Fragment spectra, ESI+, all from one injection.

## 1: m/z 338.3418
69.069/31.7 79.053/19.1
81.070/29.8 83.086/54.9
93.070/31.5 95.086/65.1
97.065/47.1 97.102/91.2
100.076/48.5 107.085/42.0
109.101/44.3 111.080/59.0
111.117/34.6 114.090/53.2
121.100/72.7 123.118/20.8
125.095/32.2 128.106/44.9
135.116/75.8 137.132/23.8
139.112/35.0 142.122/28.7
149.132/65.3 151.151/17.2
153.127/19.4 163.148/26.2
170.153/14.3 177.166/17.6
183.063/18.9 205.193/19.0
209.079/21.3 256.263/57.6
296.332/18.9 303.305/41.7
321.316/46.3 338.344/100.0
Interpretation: Level 3: C22H43NO | [M+H]+ | FA 22:1 amide or isomer. (fatty acid amide). RT 416 s.
Peak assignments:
  69.069: C5H9+
  81.070: C6H9+
  83.086: C6H11+
  93.070: C7H9+
  95.086: C7H11+
  97.065: C6H9O+
  97.102: C7H13+
  100.076: C5H10NO+
  107.085: C8H11+
  109.101: C8H13+
  111.080: C7H11O+
  111.117: C8H15+
  114.090: C6H12NO+
  121.100: C9H13+
  125.095: C8H13O+
  128.106: C7H14NO+
  135.116: C10H15+
  137.132: C10H17+
  139.112: C9H15O+
  142.122: C8H16NO+
  149.132: C11H17+
  153.127: C10H17O+
  163.148: C12H19+
  170.153: C10H20NO+
  303.305: C22H39+ (loss of H2O + NH3)
  321.316: C22H41O+ (loss of NH3)
  338.344: precursor

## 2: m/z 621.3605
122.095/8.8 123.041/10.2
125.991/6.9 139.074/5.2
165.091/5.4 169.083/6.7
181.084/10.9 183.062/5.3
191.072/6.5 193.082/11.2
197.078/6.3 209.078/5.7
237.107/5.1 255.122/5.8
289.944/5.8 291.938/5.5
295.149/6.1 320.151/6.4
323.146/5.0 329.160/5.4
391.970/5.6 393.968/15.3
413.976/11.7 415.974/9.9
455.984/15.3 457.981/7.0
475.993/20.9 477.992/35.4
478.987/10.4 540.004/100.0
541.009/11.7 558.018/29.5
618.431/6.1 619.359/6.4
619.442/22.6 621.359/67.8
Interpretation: Unknown. RT 378 s.

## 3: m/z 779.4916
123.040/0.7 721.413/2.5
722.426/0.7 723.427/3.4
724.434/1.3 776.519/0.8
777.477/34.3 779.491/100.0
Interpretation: Unassigned. RT 422 s.

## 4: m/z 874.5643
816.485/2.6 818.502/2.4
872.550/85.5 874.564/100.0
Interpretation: Unknown. RT 424 s.

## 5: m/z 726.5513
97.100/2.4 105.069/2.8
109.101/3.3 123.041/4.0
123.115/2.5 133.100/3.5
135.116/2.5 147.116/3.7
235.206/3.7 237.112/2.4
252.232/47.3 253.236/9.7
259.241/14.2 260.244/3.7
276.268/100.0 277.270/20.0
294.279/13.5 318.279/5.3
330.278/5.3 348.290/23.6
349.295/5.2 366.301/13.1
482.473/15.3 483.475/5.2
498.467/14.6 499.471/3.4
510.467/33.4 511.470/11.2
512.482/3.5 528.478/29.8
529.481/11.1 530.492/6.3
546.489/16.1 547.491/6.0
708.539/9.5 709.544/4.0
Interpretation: [M+H]+ of HexCer 35:3;O3, C41H75NO9. RT 420 s.
Peak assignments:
  252.232: C16H30NO+
  259.241: C19H31+
  276.268: C19H34N+
  294.279: C19H36NO+
  318.279: C21H36NO+
  330.278: C22H36NO+
  348.290: C22H38NO2+
  366.301: C22H40NO3+
  482.473: C34H60N+
  498.467: C34H60NO+
  528.478: C35H62NO2+
  530.492: C35H64NO2+
  546.489: C35H64NO3+
  708.539: C41H74NO8+ (loss of H2O)

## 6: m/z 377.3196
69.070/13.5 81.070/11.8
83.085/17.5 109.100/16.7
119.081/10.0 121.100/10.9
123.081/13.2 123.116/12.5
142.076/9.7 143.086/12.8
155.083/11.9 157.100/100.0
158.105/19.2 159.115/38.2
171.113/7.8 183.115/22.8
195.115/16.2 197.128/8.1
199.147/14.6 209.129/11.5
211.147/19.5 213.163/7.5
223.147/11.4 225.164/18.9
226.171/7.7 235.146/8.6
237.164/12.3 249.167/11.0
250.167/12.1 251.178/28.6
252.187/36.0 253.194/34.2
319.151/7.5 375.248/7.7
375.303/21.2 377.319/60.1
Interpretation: The ion is C28H41+. This ion alone may not settle the call. RT 394 s.
Peak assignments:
  69.070: C5H9+
  81.070: C6H9+
  83.085: C6H11+
  109.100: C8H13+
  121.100: C9H13+
  123.116: C9H15+
  143.086: C11H11+
  157.100: C12H13+
  159.115: C12H15+
  195.115: C15H15+
  199.147: C15H19+
  211.147: C16H19+
  213.163: C16H21+
  223.147: C17H19+
  225.164: C17H21+
  235.146: C18H19+
  237.164: C18H21+
  251.178: C19H23+
  252.187: C19H24+•
  253.194: C19H25+
  377.319: precursor

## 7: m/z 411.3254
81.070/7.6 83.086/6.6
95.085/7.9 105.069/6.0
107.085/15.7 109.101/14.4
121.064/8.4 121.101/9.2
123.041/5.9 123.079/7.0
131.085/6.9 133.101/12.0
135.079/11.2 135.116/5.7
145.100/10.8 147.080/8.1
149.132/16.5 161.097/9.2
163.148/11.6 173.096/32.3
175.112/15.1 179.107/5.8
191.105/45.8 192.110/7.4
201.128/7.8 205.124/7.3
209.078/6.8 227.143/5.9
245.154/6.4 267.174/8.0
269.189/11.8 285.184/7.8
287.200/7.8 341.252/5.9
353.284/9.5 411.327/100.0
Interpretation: Ion C28H43O2+, likely [M+H]+ of C28H42O2; structure open. RT 390 s.
Peak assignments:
  81.070: C6H9+
  83.086: C6H11+
  95.085: C7H11+
  105.069: C8H9+
  107.085: C8H11+
  109.101: C8H13+
  121.064: C8H9O+
  121.101: C9H13+
  131.085: C10H11+
  133.101: C10H13+
  135.079: C9H11O+
  135.116: C10H15+
  145.100: C11H13+
  147.080: C10H11O+
  149.132: C11H17+
  161.097: C11H13O+
  163.148: C12H19+
  173.096: C12H13O+
  175.112: C12H15O+
  179.107: C11H15O2+
  191.105: C12H15O2+
  227.143: C16H19O+
  245.154: C16H21O2+
  267.174: C19H23O+
  269.189: C19H25O+
  285.184: C19H25O2+
  287.200: C19H27O2+
  353.284: C25H37O+ (loss of C3H6O)
  411.327: precursor
Ranked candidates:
  CC(C)C(C)C=CC(C)C1CCC2C3=C(CCC21C)C1(C)CCC(O)CC1=CC3=O as [M+H]+, p=0.08
  Ergosterol peroxide, CC(C)C(C)C=CC(C)C1CCC2C1(C)CCC1C23C=CC2(CC(O)CCC12C)OO3 as [M+H-H2O]+, p=0.05
  other, p=0.87

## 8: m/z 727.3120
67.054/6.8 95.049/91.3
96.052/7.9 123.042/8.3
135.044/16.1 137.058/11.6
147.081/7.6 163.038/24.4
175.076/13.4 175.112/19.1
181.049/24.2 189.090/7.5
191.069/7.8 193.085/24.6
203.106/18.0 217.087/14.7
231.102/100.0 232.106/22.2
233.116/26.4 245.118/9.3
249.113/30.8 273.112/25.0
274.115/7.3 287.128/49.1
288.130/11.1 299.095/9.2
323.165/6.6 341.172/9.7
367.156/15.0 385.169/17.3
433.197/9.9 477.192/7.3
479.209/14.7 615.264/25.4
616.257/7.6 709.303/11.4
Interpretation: The ion is C42H47O11+. This ion alone may not settle the call. RT 321 s.
Peak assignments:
  67.054: C5H7+
  95.049: C6H7O+
  135.044: C8H7O2+
  147.081: C10H11O+
  163.038: C9H7O3+
  175.112: C12H15O+
  181.049: C9H9O4+
  189.090: C12H13O2+
  191.069: C11H11O3+
  193.085: C11H13O3+
  203.106: C13H15O2+
  217.087: C13H13O3+
  231.102: C14H15O3+
  233.116: C14H17O3+
  245.118: C15H17O3+
  249.113: C14H17O4+
  273.112: C16H17O4+
  287.128: C17H19O4+
  299.095: C10H19O10+
  323.165: C21H23O3+
  341.172: C21H25O4+
  385.169: C15H29O11+
  433.197: C27H29O5+
  477.192: C28H29O7+
  709.303: C42H45O10+ (loss of H2O)

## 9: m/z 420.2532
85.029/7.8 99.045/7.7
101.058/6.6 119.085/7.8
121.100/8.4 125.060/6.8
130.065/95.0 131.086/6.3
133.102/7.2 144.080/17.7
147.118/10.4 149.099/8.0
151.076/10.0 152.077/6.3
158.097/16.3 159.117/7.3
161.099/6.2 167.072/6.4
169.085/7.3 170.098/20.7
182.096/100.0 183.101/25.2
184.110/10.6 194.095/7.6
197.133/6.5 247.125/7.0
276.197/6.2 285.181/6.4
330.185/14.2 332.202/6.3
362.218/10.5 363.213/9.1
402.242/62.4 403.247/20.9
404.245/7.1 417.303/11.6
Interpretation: Ion C27H34NO3+, likely [M+H]+ of C27H33NO3; structure open. RT 326 s.
Peak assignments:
  85.029: C4H5O2+
  119.085: C9H11+
  121.100: C9H13+
  125.060: C7H9O2+
  130.065: C9H8N+
  144.080: C10H10N+
  159.117: C12H15+
  169.085: C9H13O3+
  182.096: C13H12N+
  194.095: C14H12N+
  197.133: C15H17+
  276.197: C17H26NO2+
  330.185: C23H24NO+ (loss of C4H10O2)
  332.202: C23H26NO+ (loss of C4H8O2)
  402.242: C27H32NO2+ (loss of H2O)
Ranked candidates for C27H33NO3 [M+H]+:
  13-Desoxypaxilline, CC(C)(O)C1OC2CCC3(C)C(CCC4Cc5c([nH]c6ccccc56)C43C)C2=CC1=O, p=0.16
  CC(C)C1OC2CCC3(C)C(O)(CCC4Cc5c([nH]c6ccccc56)C43C)C2=CC1=O (in silico), p=0.04
  other, p=0.80

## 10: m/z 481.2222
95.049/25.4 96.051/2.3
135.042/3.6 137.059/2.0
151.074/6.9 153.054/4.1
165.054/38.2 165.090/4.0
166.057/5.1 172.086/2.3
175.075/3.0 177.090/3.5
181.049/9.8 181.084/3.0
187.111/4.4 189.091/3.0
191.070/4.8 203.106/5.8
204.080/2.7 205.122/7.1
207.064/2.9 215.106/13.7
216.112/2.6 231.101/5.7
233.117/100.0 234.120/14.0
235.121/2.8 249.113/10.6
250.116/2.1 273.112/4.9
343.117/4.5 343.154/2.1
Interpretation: The ion is C28H33O7+. RT 316 s.
Peak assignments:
  95.049: C6H7O+
  151.074: C9H11O2+
  153.054: C8H9O3+
  165.054: C9H9O3+
  165.090: C10H13O2+
  181.049: C9H9O4+
  187.111: C13H15O+
  191.070: C11H11O3+
  203.106: C13H15O2+
  205.122: C13H17O2+
  215.106: C14H15O2+
  231.101: C14H15O3+
  233.117: C14H17O3+
  249.113: C14H17O4+
  273.112: C16H17O4+
  343.117: C19H19O6+
Ranked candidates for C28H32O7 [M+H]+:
  CC=CC=CC(=O)C12C(=O)C(C)=C(O)C(C)(O)C1C1C(=C(O)C=CC=CC)C(=O)C2(C)C(=O)C1C (in silico), p=0.08
  CC=CC=CC(=O)C12C(=O)C(C)=CC(C)(O)C1C1C(=C(O)C=CC=CC)C(=O)C2(C)C(=O)C1(C)O, p=0.06
  other, p=0.86

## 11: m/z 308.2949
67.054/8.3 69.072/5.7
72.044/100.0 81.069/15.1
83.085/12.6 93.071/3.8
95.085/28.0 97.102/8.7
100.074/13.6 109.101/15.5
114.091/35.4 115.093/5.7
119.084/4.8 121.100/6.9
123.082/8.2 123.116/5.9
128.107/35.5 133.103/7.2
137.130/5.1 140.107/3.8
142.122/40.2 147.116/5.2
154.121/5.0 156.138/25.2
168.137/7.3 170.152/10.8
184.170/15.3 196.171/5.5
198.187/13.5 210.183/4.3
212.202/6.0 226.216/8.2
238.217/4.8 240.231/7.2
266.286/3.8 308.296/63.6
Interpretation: The ion is C20H38NO+. Class: Fatty Acyls. RT 372 s.
Peak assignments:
  67.054: C5H7+
  72.044: C3H6NO+
  81.069: C6H9+
  83.085: C6H11+
  95.085: C7H11+
  97.102: C7H13+
  109.101: C8H13+
  114.091: C6H12NO+
  119.084: C9H11+
  121.100: C9H13+
  123.116: C9H15+
  128.107: C7H14NO+
  142.122: C8H16NO+
  147.116: C11H15+
  156.138: C9H18NO+
  168.137: C10H18NO+
  170.152: C10H20NO+
  184.170: C11H22NO+
  212.202: C13H26NO+ (loss of C7H12)
  226.216: C14H28NO+ (loss of C6H10)
  238.217: C15H28NO+ (loss of C5H10)
  240.231: C15H30NO+ (loss of C5H8)
  308.296: precursor

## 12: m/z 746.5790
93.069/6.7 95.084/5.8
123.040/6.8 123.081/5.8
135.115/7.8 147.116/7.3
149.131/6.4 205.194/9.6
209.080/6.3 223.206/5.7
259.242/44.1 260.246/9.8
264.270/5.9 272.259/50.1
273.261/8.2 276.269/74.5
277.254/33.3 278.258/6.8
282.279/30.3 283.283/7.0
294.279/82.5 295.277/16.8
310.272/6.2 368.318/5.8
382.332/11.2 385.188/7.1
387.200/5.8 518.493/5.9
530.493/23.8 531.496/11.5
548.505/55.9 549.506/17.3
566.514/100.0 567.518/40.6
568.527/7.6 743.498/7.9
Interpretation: Ion C41H80NO10+, likely [M+H]+ of C41H79NO10; structure open. Class: Sphingolipids. RT 393 s.
Peak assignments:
  93.069: C7H9+
  95.084: C7H11+
  147.116: C11H15+
  149.131: C11H17+
  205.194: C15H25+
  209.080: C11H13O4+
  223.206: C15H27O+
  259.242: C19H31+
  272.259: C16H34NO2+
  276.269: C19H34N+
  282.279: C18H36NO+
  294.279: C19H36NO+
  310.272: C19H36NO2+
  382.332: C23H44NO3+
  387.200: C19H31O8+
  518.493: C34H64NO2+
  548.505: C35H66NO3+
  566.514: C35H68NO4+
  568.527: C35H70NO4+

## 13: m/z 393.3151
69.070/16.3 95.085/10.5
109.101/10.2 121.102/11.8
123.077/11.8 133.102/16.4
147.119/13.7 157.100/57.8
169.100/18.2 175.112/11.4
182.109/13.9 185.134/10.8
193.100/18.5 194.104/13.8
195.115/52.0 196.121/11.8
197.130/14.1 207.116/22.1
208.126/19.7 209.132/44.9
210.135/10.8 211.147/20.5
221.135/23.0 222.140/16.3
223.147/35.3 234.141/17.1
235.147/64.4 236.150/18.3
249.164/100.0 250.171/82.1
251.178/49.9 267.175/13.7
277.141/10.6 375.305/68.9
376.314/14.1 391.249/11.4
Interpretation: Tentative composition C28H41O+. RT 389 s.
Peak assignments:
  69.070: C5H9+
  95.085: C7H11+
  109.101: C8H13+
  121.102: C9H13+
  133.102: C10H13+
  157.100: C12H13+
  169.100: C13H13+
  175.112: C12H15O+
  182.109: C14H14+•
  193.100: C15H13+
  195.115: C15H15+
  207.116: C16H15+
  209.132: C16H17+
  211.147: C16H19+
  222.140: C17H18+•
  223.147: C17H19+
  234.141: C18H18+•
  235.147: C18H19+
  249.164: C19H21+
  250.171: C19H22+•
  251.178: C19H23+
  267.175: C19H23O+
  375.305: C28H39+ (loss of H2O)
  376.314: C28H40+•

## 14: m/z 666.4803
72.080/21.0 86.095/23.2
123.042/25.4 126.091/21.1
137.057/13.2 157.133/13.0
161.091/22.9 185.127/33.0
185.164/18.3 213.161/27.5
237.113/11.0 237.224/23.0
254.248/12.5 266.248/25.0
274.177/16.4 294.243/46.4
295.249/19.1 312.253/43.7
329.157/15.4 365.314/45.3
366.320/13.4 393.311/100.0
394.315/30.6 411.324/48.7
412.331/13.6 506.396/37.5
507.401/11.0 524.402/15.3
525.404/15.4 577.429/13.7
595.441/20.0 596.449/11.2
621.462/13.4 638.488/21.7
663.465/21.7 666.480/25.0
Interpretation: Ion C35H64N5O7+, likely [M+H]+ of C35H63N5O7; structure open. RT 336 s.
Peak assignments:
  72.080: C4H10N+
  86.095: C5H12N+
  126.091: C7H12NO+
  157.133: C8H17N2O+
  161.091: C6H13N2O3+
  185.127: C9H17N2O2+
  185.164: C10H21N2O+
  254.248: C16H32NO+
  266.248: C17H32NO+
  294.243: C18H32NO2+
  312.253: C18H34NO3+
  365.314: C22H41N2O2+
  393.311: C23H41N2O3+
  411.324: C28H43O2+
  412.331: C26H42N3O+
  525.404: C33H53N2O3+
  577.429: C32H57N4O5+ (loss of C3H7NO2)
  595.441: C32H59N4O6+ (loss of C3H5NO)
  638.488: C34H64N5O6+ (loss of CO)
Ranked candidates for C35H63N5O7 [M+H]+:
  CC(C)CCCCC(C)(C)CCCC1CC(=O)NCC(=O)NC(C(C)C)C(=O)NC(CC(C)C)C(=O)NC(C)C(=O)NC(C)C(=O)O1, p=0.15
  CCCCCCCC(C)CC(C)C1OC(=O)C(C)NC(=O)C(C)NC(=O)C(CC(C)C)NC(=O)C(C(C)C)NC(=O)CNC(=O)C1C (in silico), p=0.07
  other, p=0.78

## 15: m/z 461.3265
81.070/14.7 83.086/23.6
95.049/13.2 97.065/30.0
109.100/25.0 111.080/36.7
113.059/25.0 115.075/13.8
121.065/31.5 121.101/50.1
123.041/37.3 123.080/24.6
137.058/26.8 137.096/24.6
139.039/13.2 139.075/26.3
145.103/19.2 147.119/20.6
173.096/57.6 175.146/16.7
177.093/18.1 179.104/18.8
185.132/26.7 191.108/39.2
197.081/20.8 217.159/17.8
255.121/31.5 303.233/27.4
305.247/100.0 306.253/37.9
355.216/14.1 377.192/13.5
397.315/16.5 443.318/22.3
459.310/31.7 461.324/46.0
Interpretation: Tentative composition C28H45O5+. RT 328 s.
Peak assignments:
  81.070: C6H9+
  83.086: C6H11+
  95.049: C6H7O+
  97.065: C6H9O+
  109.100: C8H13+
  111.080: C7H11O+
  113.059: C6H9O2+
  115.075: C6H11O2+
  121.065: C8H9O+
  121.101: C9H13+
  137.096: C9H13O+
  139.039: C7H7O3+
  139.075: C8H11O2+
  173.096: C12H13O+
  175.146: C13H19+
  185.132: C14H17+
  197.081: C10H13O4+
  217.159: C15H21O+
  255.121: C13H19O5+
  303.233: C20H31O2+
  305.247: C20H33O2+
  306.253: C20H34O2+•
  461.324: precursor

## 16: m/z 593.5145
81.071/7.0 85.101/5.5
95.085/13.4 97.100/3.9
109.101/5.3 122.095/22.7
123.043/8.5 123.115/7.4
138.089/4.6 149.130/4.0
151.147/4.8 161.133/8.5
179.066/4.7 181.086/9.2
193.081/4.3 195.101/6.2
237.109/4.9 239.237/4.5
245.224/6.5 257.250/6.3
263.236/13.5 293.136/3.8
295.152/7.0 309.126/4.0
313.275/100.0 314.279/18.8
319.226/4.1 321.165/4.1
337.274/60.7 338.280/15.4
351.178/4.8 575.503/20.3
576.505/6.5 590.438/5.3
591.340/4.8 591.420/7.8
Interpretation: The ion is C37H69O5+. Class: Glycerolipids. RT 451 s.
Peak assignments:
  85.101: C6H13+
  95.085: C7H11+
  109.101: C8H13+
  151.147: C11H19+
  161.133: C12H17+
  181.086: C10H13O3+
  195.101: C11H15O3+
  237.109: C13H17O4+
  239.237: C16H31O+
  245.224: C18H29+
  263.236: C18H31O+
  313.275: C19H37O3+
  319.226: C20H31O3+
  337.274: C21H37O3+
  575.503: C37H67O4+ (loss of H2O)

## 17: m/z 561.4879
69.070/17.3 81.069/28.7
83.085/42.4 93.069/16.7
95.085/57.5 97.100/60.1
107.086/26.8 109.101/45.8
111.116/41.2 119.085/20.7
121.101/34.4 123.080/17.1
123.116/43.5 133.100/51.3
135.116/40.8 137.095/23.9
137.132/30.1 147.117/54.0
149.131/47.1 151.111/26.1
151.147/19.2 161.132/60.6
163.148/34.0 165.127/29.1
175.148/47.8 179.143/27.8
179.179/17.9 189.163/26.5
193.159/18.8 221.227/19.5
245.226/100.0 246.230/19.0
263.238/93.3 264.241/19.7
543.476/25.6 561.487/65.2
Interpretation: The ion is C36H65O4+. Class: Fatty Acyls. RT 363 s.
Peak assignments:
  69.070: C5H9+
  81.069: C6H9+
  83.085: C6H11+
  93.069: C7H9+
  95.085: C7H11+
  97.100: C7H13+
  107.086: C8H11+
  109.101: C8H13+
  111.116: C8H15+
  119.085: C9H11+
  121.101: C9H13+
  123.116: C9H15+
  133.100: C10H13+
  135.116: C10H15+
  137.095: C9H13O+
  137.132: C10H17+
  147.117: C11H15+
  149.131: C11H17+
  151.111: C10H15O+
  151.147: C11H19+
  161.132: C12H17+
  163.148: C12H19+
  165.127: C11H17O+
  175.148: C13H19+
  179.143: C12H19O+
  179.179: C13H23+
  189.163: C14H21+
  193.159: C13H21O+
  221.227: C16H29+
  245.226: C18H29+
  263.238: C18H31O+
  543.476: C36H63O3+ (loss of H2O)
  561.487: precursor

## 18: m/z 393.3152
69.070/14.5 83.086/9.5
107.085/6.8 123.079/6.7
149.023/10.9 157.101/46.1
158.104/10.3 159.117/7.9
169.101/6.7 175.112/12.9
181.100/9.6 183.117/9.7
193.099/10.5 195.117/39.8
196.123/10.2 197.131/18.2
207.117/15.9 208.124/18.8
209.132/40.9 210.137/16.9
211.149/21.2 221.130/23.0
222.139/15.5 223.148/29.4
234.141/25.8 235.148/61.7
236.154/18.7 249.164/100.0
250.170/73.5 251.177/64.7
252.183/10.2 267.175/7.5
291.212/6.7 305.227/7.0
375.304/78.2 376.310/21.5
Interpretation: Tentative composition C28H41O+. RT 327 s.
Peak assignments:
  69.070: C5H9+
  83.086: C6H11+
  107.085: C8H11+
  157.101: C12H13+
  159.117: C12H15+
  169.101: C13H13+
  175.112: C12H15O+
  181.100: C14H13+
  183.117: C14H15+
  193.099: C15H13+
  195.117: C15H15+
  197.131: C15H17+
  207.117: C16H15+
  208.124: C16H16+•
  209.132: C16H17+
  211.149: C16H19+
  221.130: C17H17+
  222.139: C17H18+•
  223.148: C17H19+
  234.141: C18H18+•
  235.148: C18H19+
  249.164: C19H21+
  250.170: C19H22+•
  251.177: C19H23+
  267.175: C19H23O+
  305.227: C23H29+ (loss of C5H12O)
  375.304: C28H39+ (loss of H2O)

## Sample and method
Organism or sample type: Paraphoma fimeti
Acquired on: impact HD
Preparation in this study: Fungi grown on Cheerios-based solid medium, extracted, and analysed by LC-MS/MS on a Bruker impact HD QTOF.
Medium: Cheerios-based medium
Material: fungal culture extract
Dataset: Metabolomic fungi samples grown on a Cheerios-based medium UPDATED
Keywords: Metabolomic, fungi, Microbes, Cheerios
